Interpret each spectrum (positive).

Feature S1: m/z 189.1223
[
189.122,999 precursor
143.117,779 C7H15N2O+ (CH2O2 lost)
132.101,477 C6H14NO2+ (C2H3NO lost)
86.097,349 C5H12N+ (C3H5NO3 lost)
171.112,58 C8H15N2O2+ (H2O lost)
143.996,38
133.104,26
115.021,24
84.965,24
104.049,22
95.085,21
145.123,21
172.110,20
99.005,19
144.099,19
149.955,19
170.035,17
87.105,17
88.040,17
100.036,16
116.994,16
141.053,16
155.072,16
186.032,16
]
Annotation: Ion C8H17N2O3+, likely [M+H]+ of C8H16N2O3; structure open. Class: Carboxylic acids and derivatives. Estimated probability 0.92. Observed at 1.4 min.
Possible structures for C8H16N2O3 [M+H]+ (probability): Gly-Ile, CCC(C)C(NC(=O)CN)C(=O)O (15%); Gly-Leu, CC(C)CC(NC(=O)CN)C(=O)O (12%); something else (73%)

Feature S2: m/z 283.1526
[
219.137,999 C14H19O2+ (CH2O2 + H2O lost)
189.126,230 C13H17O+ (C2H6O4 lost)
220.140,194
177.091,165 C11H13O2+ (C4H10O3 lost)
178.098,98
235.131,91 C14H19O3+ (CH4O2 lost)
165.091,84 C10H13O2+ (C5H10O3 lost)
163.075,68 C10H11O2+ (C5H12O3 lost)
193.084,66 C11H13O3+ (C4H10O2 lost)
164.082,51
161.095,47 C11H13O+ (C4H10O4 lost)
265.143,40
217.118,39
236.138,35
149.097,33
190.131,31
137.058,31
179.098,31
247.130,30
191.107,29
201.128,23
135.081,23
]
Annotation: The ion is C15H23O5+. Estimated probability 1.00. Observed at 3.1 min.

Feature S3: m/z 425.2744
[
425.274,999 precursor
310.212,688 C16H28N3O3+ (C5H9NO2 lost)
211.144,551 C11H19N2O2+
183.148,410 C10H19N2O+
213.125,253 C13H15N3+•
423.198,159
86.097,136 C5H12N+
197.127,135 C10H17N2O2+
116.070,111 C5H10NO2+
312.191,94 C15H26N3O4+ (C6H11NO lost)
169.132,87 C9H17N2O+
183.119,66
318.110,58
331.119,58
369.190,57
349.147,48
214.124,46
282.217,46 C15H28N3O2+ (C6H9NO3 lost)
233.123,45 C8H17N4O4+ (C13H20O lost)
147.116,44 C11H15+
328.229,44
423.121,44
312.218,41
184.150,41
223.113,41
227.136,41
283.134,41
209.064,40
]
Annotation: Ion C21H37N4O5+, likely [M+H]+ of C21H36N4O5; structure open. Estimated probability 0.94. Observed at 2.8 min.
Possible structures for C21H36N4O5 [M+H]+ (probability): CC(C)CC(N)C(=O)N1CCCC1C(=O)NC(C(=O)N1CCCC1C(=O)O)C(C)C (in silico) (7%); CCC(C)C(N)C(=O)N1CCCC1C(=O)NC(C(=O)N1CCCC1C(=O)O)C(C)C (in silico) (5%); something else (88%)

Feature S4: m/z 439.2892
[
439.289,999 precursor
211.142,538 C11H19N2O2+
327.189,273 C16H27N2O5+ (C6H12N2 lost)
324.226,269 C17H30N3O3+ (C5H9NO2 lost)
228.123,246 C11H18NO4+
116.071,218 C5H10NO2+
326.205,199 C16H28N3O4+ (C6H11NO lost)
215.136,187
200.129,158 C10H18NO3+
183.147,155
86.097,151
229.154,140 C11H21N2O3+
437.219,67
325.228,64
230.155,61
437.259,59
198.120,56
381.210,53 C18H29N4O5+ (C4H10 lost)
421.263,43
357.235,36 C18H33N2O5+ (C4H6N2 lost)
180.100,31
117.073,31
212.143,30
437.163,30
422.256,28
182.113,28 C5H16N3O4+
184.151,27
393.085,27
]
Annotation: Ion C22H39N4O5+, likely [M+H]+ of C22H38N4O5; structure open. Estimated probability 0.96. Observed at 3.3 min.
Possible structures for C22H38N4O5 [M+H]+ (probability): CCC(C)C(N)C(=O)N1CCCC1C(=O)NC(CC(C)C)C(=O)N1CCCC1C(=O)O (in silico) (5%); CC(C)CC(N)C(=O)N1CCCC1C(=O)NC(CC(C)C)C(=O)N1CCCC1C(=O)O (in silico) (4%); CCC(C)C(NC(=O)C1CCCN1C(=O)C(N)CC(C)C)C(=O)N1CCCC1C(=O)O (in silico) (3%); something else (88%)

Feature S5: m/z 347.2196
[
329.209,999 C21H29O3+ (H2O lost)
347.220,764 precursor
253.195,372 C19H25+ (C2H6O4 lost)
254.201,270 C19H26+•
271.203,212 C19H27O+ (C2H4O3 lost)
330.211,201
159.117,186 C12H15+ (C9H16O4 lost)
147.117,128 C11H15+
272.207,115
161.133,114 C12H17+ (C9H14O4 lost)
311.203,112
345.185,107
283.206,99 C20H27O+ (CH2O2 + H2O lost)
255.207,97
171.117,96 C13H15+ (C8H16O4 lost)
293.215,83
143.084,75
209.117,75 C12H17O3+ (C9H14O lost)
121.101,73 C9H13+
145.099,73
239.175,64
158.107,61
160.121,59
179.148,58
301.216,58 C20H29O2+ (CH2O2 lost)
146.107,57
135.080,56 C9H11O+
163.111,54 C11H15O+ (C10H16O3 lost)
]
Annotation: The ion is C21H31O4+. Class: Steroids and steroid derivatives. Estimated probability 0.99. Observed at 3.6 min.

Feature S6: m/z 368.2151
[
140.070,999 C7H10NO2+
253.152,577 C13H21N2O3+ (C5H9NO2 lost)
225.158,294 C12H21N2O2+ (C6H9NO3 lost)
368.215,211 precursor
116.070,207 C5H10NO2+
86.099,147
112.075,147 C6H10NO+
141.073,109
349.198,79
366.224,69
331.238,67
349.124,63
366.176,56
361.209,52
120.078,51
353.208,49
226.160,48
231.168,48
193.098,47 C10H13N2O2+ (C8H17NO3 lost)
121.061,46 C3H9N2O3+
287.177,44
199.151,43
273.167,43
287.144,43
227.160,42
366.714,42
293.231,41
117.072,40
]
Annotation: Ion C18H30N3O5+, likely [M+H]+ of C18H29N3O5; structure open. Estimated probability 0.93. Observed at 2.8 min.
Possible structures for C18H29N3O5 [M+H]+ (probability): CCC(C)C(NC(=O)C1CCCN1C(C)=O)C(=O)N1CCCC1C(=O)O (in silico) (9%); CC(=O)N1CCCC1C(=O)NC(CC(C)C)C(=O)N1CCCC1C(=O)O (in silico) (8%); something else (83%)

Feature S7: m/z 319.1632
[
166.085,999 C9H12NO2+ (C8H11NO2 lost)
148.075,975 C9H10NO+ (C8H13NO3 lost)
194.080,922 C10H12NO3+ (C7H11NO lost)
319.163,878 precursor
301.152,827 C17H21N2O3+ (H2O lost)
291.168,331 C16H23N2O3+ (CO lost)
273.158,302 C16H21N2O2+ (CH2O2 lost)
302.158,165
167.089,158
132.083,116
134.060,113 C8H8NO+ (C9H15NO3 lost)
149.079,100
195.082,72
176.071,69 C10H10NO2+ (C7H13NO2 lost)
259.144,69 C15H19N2O2+ (C2H4O2 lost)
317.212,67
124.072,63
168.097,61
135.067,59
202.106,56 C9H16NO4+ (C8H7N lost)
177.074,54
231.146,40
123.118,40
274.153,38
206.125,36
275.105,36
283.140,36
176.142,35
]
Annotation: Ion C17H23N2O4+, likely [M+H]+ of C17H22N2O4; structure open. Estimated probability 0.95. Observed at 3.5 min.

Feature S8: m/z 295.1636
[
136.075,999 C8H10NO+ (C7H13NO3 lost)
295.166,582 precursor
120.081,274 C8H10N+ (C7H13NO4 lost)
166.086,213 C9H12NO2+ (C6H11NO2 lost)
86.096,204 C5H12N+
132.102,98 C6H14NO2+ (C9H9NO2 lost)
249.158,85 C14H21N2O2+ (CH2O2 lost)
119.048,80 C8H7O+ (C7H16N2O3 lost)
84.045,78 C4H6NO+
201.125,77
186.092,67
211.077,57
280.129,56
84.085,55
250.147,55
277.157,54
121.066,53
137.077,50
249.121,50
272.178,50
293.157,47
278.145,45
242.105,43
107.049,42
205.080,42
215.137,39
252.980,38
116.070,36
]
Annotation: C15H22N2O4, [M+H]+: H-Tyr-Leu-OH or an isomer (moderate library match). O=C(O)C(CC(C)C)NC(=O)C(N)Cc1ccc(O)cc1. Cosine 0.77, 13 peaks. Observed at 1.9 min.

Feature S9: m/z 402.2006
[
140.070,999 C7H10NO2+
287.138,630 C16H19N2O3+ (C5H9NO2 lost)
116.070,387 C5H10NO2+
259.144,293 C15H19N2O2+ (C6H9NO3 lost)
112.077,204
402.200,189 precursor
141.073,104
385.244,103
136.075,102 C8H10NO+
288.143,102
117.073,92
388.179,89
142.086,71 C7H12NO2+
120.076,64 C3H10N3O2+
227.079,60 C13H11N2O2+ (C8H17NO3 lost)
220.106,59
219.135,56
251.183,54
289.152,50 C16H21N2O3+ (C5H7NO2 lost)
290.145,50
400.262,50
213.104,49
260.145,47
325.201,47
237.125,46
314.200,46
189.122,45 C8H17N2O3+
261.169,45
]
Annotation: Ion C21H28N3O5+, likely [M+H]+ of C21H27N3O5; structure open. Class: Polypeptides. Estimated probability 0.94. Observed at 3.2 min.
Possible structures for C21H27N3O5 [M+H]+ (probability): CC(=O)N1CCCC1C(=O)NC(Cc1ccccc1)C(=O)N1CCCC1C(=O)O (in silico) (23%); something else (77%)

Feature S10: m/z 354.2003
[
116.071,999 C5H10NO2+
211.143,582 C11H19N2O2+ (C6H9NO3 lost)
239.138,373 C12H19N2O3+ (C5H9NO2 lost)
126.054,308 C6H8NO2+
354.201,180 precursor
98.062,102
352.181,89
86.097,76
352.214,52
212.144,44
117.073,42
240.140,33
336.189,32
127.057,30
317.180,26
292.161,25
239.176,24
335.185,24
337.225,23
120.083,23
308.182,21
319.142,21
]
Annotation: Ion C17H28N3O5+, likely [M+H]+ of C17H27N3O5; structure open. Class: Carboxylic acids and derivatives. Estimated probability 0.96. Observed at 2.7 min.
Possible structures for C17H27N3O5 [M+H]+ (probability): CCC(C)C(NC(=O)C1CCCN1C=O)C(=O)N1CCCC1C(=O)O (in silico) (12%); CC(C)CC(NC(=O)C1CCCN1C=O)C(=O)N1CCCC1C(=O)O (in silico) (6%); something else (82%)

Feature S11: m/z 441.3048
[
215.138,999 C10H19N2O3+
441.306,208 precursor
86.097,101 C5H12N+
216.142,57
439.261,43
439.223,41
199.181,37
439.186,32
367.230,27
227.174,25
155.107,22
321.218,21
405.258,21
]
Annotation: Ion C22H41N4O5+, likely [M+H]+ of C22H40N4O5; structure open. Estimated probability 0.95. Observed at 3.8 min.
Possible structures for C22H40N4O5 [M+H]+ (probability): CC(C)CC(N)C(=O)NC(CC(C)C)C(=O)N1CCCC1C(=O)NC(C(=O)O)C(C)C (in silico) (5%); CCC(C)C(NC(=O)C(N)CC(C)C)C(=O)N1CCCC1C(=O)NC(C(=O)O)C(C)C (in silico) (3%); CCC(C)C(N)C(=O)NC(CC(C)C)C(=O)N1CCCC1C(=O)NC(C(=O)O)C(C)C (in silico) (3%); something else (89%)

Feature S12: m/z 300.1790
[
219.137,999 C14H19O2+ (CH7NO3 lost)
189.126,235 C13H17O+ (C2H9NO4 lost)
177.090,174
180.100,135
283.151,125
178.095,120
220.141,120
265.141,86 C15H21O4+ (H2O + NH3 lost)
235.129,82
217.119,71
165.088,70
284.161,64
191.142,50 C13H19O+ (C2H7NO4 lost)
190.130,48
163.075,42 C10H11O2+ (C5H15NO3 lost)
281.118,40
149.096,27
247.130,27
236.136,26
161.094,26
193.086,25
191.107,24
201.124,23
97.067,22
266.142,20
]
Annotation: Ion C15H26NO5+, likely [M+NH4]+ of C15H22O5; structure open. Estimated probability 0.98. Observed at 3.1 min.

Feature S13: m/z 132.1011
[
132.101,999 precursor
86.097,928 C5H12N+ (CH2O2 lost)
119.022,85
87.103,83
113.965,65
93.071,63
122.017,48
90.054,46 C3H8NO2+ (C3H6 lost)
]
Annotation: Ion C6H14NO2+, likely [M+H]+ of C6H13NO2; structure open. Class: Carboxylic acids and derivatives. Estimated probability 0.97. Observed at 3.6 min.
Possible structures for C6H13NO2 [M+H]+ (probability): Leucine, CC(C)CC(N)C(=O)O (49%); 2-(propylamino)propanoic acid, CCCNC(C)C(=O)O (4%); 2-(propan-2-ylamino)propanoic acid, CC(C)NC(C)C(=O)O (4%); something else (43%)

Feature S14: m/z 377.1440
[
377.144,999 precursor
243.086,444
172.086,149 C10H10N3+
216.075,53 C11H10N3O2+ (C6H11NO4 lost)
244.088,49
198.066,47 C11H8N3O+ (C6H13NO5 lost)
359.133,39 C17H19N4O5+ (H2O lost)
200.080,30 C11H10N3O+ (C6H11NO5 lost)
116.069,25
375.146,25
205.121,22 C13H17O2+ (C4H4N4O4 lost)
213.125,19
370.180,18
217.081,18
136.076,17
173.091,16
362.163,16
215.139,16
375.191,15
130.064,14
86.095,14
360.127,13
375.108,13
317.175,13
245.093,12
375.253,12
254.122,12
175.083,11
]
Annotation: Riboflavin, Cc1cc2nc3c(=O)[nH]c(=O)nc-3n(CC(O)C(O)C(O)CO)c2cc1C; C17H20N4O6, [M+H]+. No standard was run. Class: Pteridines and derivatives. Estimated probability 0.91. Observed at 2.3 min.
Possible structures for C17H20N4O6 [M+H]+ (probability): Riboflavin, Cc1cc2nc3c(=O)[nH]c(=O)nc-3n(CC(O)C(O)C(O)CO)c2cc1C (91%); something else (9%)

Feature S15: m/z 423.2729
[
405.264,999 C24H37O5+ (H2O lost)
369.240,787 C24H33O3+ (3 H2O lost)
423.271,618 precursor
387.251,615 C24H35O4+ (2 H2O lost)
351.232,378 C24H31O2+ (H8O4 lost)
421.257,306
406.262,174
371.253,171
403.252,149
159.117,145 C12H15+
385.230,145
421.226,136
145.102,133
323.235,130 C23H31O+ (CH8O5 lost)
333.220,126 C24H29O+ (H10O5 lost)
235.155,125 C11H23O5+ (C13H16O lost)
171.118,118
195.117,115 C15H15+
211.145,108
305.228,101
341.240,101
261.163,97
295.240,96 C22H31+ (C2H8O6 lost)
405.222,91
349.214,90
149.132,82 C11H17+
197.132,79 C15H17+
227.137,79
]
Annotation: Ion C24H39O6+, likely [M+H]+ of C24H38O6; structure open. Class: Steroids and steroid derivatives. Estimated probability 0.91. Observed at 3.9 min.
Possible structures for C24H38O6 [M+H]+ (probability): CC(CCC(=O)O)C1CCC2C3C(O)CC4CC(O)CCC4(C)C3C(=O)C(O)C12C (12%); something else (88%)

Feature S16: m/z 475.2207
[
229.153,999 C11H21N2O3+
475.222,217 precursor
171.075,204
230.157,129
219.079,110
473.235,75
247.074,44
120.082,43
472.226,36
344.133,34
183.145,30
331.192,29
251.123,24
215.147,22
262.122,20
]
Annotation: Ion C20H35N4O7S+, likely [M+H]+ of C20H34N4O7S; structure open. Estimated probability 0.95. Observed at 2.7 min.
Possible structures for C20H34N4O7S [M+H]+ (probability): CCC(C)C(NC(=O)C1CCCN1C(=O)C(CCSC)NC(=O)C(N)CC(=O)O)C(=O)O (in silico) (10%); CSCCC(NC(=O)C(N)CC(=O)O)C(=O)N1CCCC1C(=O)NC(CC(C)C)C(=O)O (in silico) (4%); something else (86%)

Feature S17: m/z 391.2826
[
355.261,999 C24H35O2+ (2 H2O lost)
373.272,578 C24H37O3+ (H2O lost)
371.256,386
389.267,351
353.245,230
356.265,218
391.284,134 precursor
337.248,131
374.274,122
354.249,114
213.161,105
145.101,100 C11H13+
159.117,99 C12H15+
372.259,97
147.116,89 C11H15+
119.085,87 C9H11+
199.146,72 C15H19+ (C9H20O4 lost)
335.238,67
107.087,63
131.086,61 C10H11+
149.131,57 C11H17+
245.154,54 C16H21O2+ (C8H18O2 lost)
133.100,53 C10H13+
157.101,52 C12H13+
207.136,49 C13H19O2+ (C11H20O2 lost)
261.183,47 C17H25O2+ (C7H14O2 lost)
161.133,46 C12H17+
173.132,46 C13H17+
]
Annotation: The ion is C24H39O4+. Class: Steroids and steroid derivatives. Estimated probability 1.00. Observed at 4.6 min.

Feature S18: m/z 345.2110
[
215.138,999 C10H19N2O3+ (C5H10N2O2 lost)
214.119,763
186.124,433 C8H16N3O2+ (C7H13NO3 lost)
203.082,376
86.097,308 C5H12N+
200.133,262
326.172,260
345.215,260 precursor
116.069,203
343.194,195
228.128,190
157.072,169 C5H9N4O2+ (C10H20O3 lost)
181.098,168
308.163,152
104.053,149
127.084,146
141.103,146
169.098,141 C8H13N2O2+ (C7H16N2O3 lost)
204.079,128 C12H12O3+•
110.071,122 C5H8N3+
115.059,122
229.094,114 C10H15NO5+•
199.143,112 C10H19N2O2+ (C5H10N2O3 lost)
201.125,109
183.108,102 C4H15N4O4+ (C11H14O lost)
216.138,93 C14H18NO+ (CH11N3O4 lost)
328.182,93
209.089,92
]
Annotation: Ion C15H29N4O5+, likely [M+H]+ of C15H28N4O5; structure open. Estimated probability 0.96. Observed at 2.0 min.

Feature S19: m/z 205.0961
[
188.070,999 C11H10NO2+ (NH3 lost)
205.096,277 precursor
146.060,220 C9H8NO+ (C2H5NO lost)
189.072,114
159.091,57 C10H11N2+ (CH2O2 lost)
118.066,57 C8H8N+ (C3H5NO2 lost)
144.080,54 C10H10N+ (CH3NO2 lost)
170.060,30 C11H8NO+ (H2O + NH3 lost)
132.080,27 C9H10N+ (C2H3NO2 lost)
143.073,25
]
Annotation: [M+H]+ of Tryptophan (C11H12N2O2); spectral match. NC(Cc1c[nH]c2ccccc12)C(=O)O Could also be O=C(O)CNCc1c[nH]c2ccccc12. Class: Indoles and derivatives. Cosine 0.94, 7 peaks. Observed at 1.7 min.

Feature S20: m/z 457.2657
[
215.137,999 C10H19N2O3+
342.203,686
243.133,561 C11H19N2O4+
457.260,314 precursor
116.071,253
343.198,148 C15H27N4O5+ (C6H10O2 lost)
197.125,123 C5H17N4O4+
216.139,87
455.297,86
325.188,84
229.142,70 C12H21O4+
143.113,68
455.277,66
367.227,63
454.297,63
455.166,62
180.101,60 C10H14NO2+
173.138,59 C7H17N4O+
120.082,56
296.192,56
86.099,54
244.135,54
231.080,52 C17H11O+
327.214,52
225.124,49 C11H17N2O3+
344.209,48
439.244,46
84.045,44 C4H6NO+
]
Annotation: Ion C21H37N4O7+, likely [M+H]+ of C21H36N4O7; structure open. Class: Carboxylic acids and derivatives. Estimated probability 0.91. Observed at 3.0 min.
Possible structures for C21H36N4O7 [M+H]+ (probability): CC(C)CC(NC(=O)C(N)CCC(=O)O)C(=O)NC(C(=O)N1CCCC1C(=O)O)C(C)C (in silico) (7%); CCC(C)C(NC(=O)C(N)CCC(=O)O)C(=O)NC(C(=O)N1CCCC1C(=O)O)C(C)C (in silico) (6%); something else (87%)

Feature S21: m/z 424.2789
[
309.215,999 C17H29N2O3+ (C5H9NO2 lost)
196.132,882 C11H18NO2+
168.137,539 C10H18NO+
373.272,351
369.238,301 C19H33N2O5+ (C3H5N lost)
355.262,295
389.264,286 C22H35N3O3+•
371.257,283 C22H33N3O2+•
225.164,278 C17H21+ (C5H17N3O5 lost)
387.253,260 C22H33N3O3+•
424.275,260 precursor
119.085,247 C9H11+
407.270,238
353.244,226 C19H33N2O4+ (C3H5NO lost)
310.217,192
143.087,190
133.100,181 C10H13+
281.218,165
335.240,156
233.156,140
95.087,136
199.141,131
163.109,120 C9H13N3+•
322.187,118 C17H26N2O4+•
388.251,113
135.082,109
148.049,106 C7H6N3O+
129.069,98 C10H9+
]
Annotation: Ion C22H38N3O5+, likely [M+H]+ of C22H37N3O5; structure open. Estimated probability 0.91. Observed at 4.7 min.

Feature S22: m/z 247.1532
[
229.143,999 C12H21O4+ (H2O lost)
147.116,331 C11H15+ (CH8O5 lost)
230.147,219
193.121,144 C12H17O2+ (3 H2O lost)
123.115,128
211.129,125
175.111,99 C12H15O+ (H8O4 lost)
121.102,54
157.106,52
95.049,51 C6H7O+ (C6H16O4 lost)
165.128,50 C11H17O+ (CH6O4 lost)
127.071,45
203.182,41
188.098,40
212.135,40
219.138,38
119.082,37
183.138,36
234.091,36
245.092,35
206.053,34
109.065,33
120.079,33
129.074,33
79.056,30
137.137,30
216.110,30
149.087,29
]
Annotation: The ion is C12H23O5+. This ion alone may not settle the call. Estimated probability 0.93. Observed at 3.3 min.

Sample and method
Organism: Mus musculus
MS platform: maXis
This injection: extract: ethanol-water (9:1); strain: FVB; time: 5 months; health: FVB, NASH driven HCC, no IgA; treatment: high-fat diet; method: reverse phase C18, ESI positive, maXis Impact HD; material: feces; genotype: Iga knockout; antibiotics: none
Project: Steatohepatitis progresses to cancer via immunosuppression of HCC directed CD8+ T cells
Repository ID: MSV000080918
